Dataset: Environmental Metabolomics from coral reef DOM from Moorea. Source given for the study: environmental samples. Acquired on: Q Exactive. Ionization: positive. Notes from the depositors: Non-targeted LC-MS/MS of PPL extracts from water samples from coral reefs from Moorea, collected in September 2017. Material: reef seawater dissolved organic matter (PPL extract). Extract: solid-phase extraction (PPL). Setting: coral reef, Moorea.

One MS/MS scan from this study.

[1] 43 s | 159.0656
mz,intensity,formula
159.0656,92,C7H11O4+ precursor
117.0547,20,C5H9O3+
116.0054,17,
114.0551,12,
113.0599,9,C6H9O2+
107.0003,6,
99.0441,17,C5H7O2+
97.0649,100,C6H9O+
97.0285,9,C5H5O2+
95.0856,5,
85.0285,12,C4H5O2+
84.9599,6,
79.0545,16,C6H7+
76.9281,8,
-> C7H11O4+; most likely C7H10O4 as [M+H]+. No structure assigned.
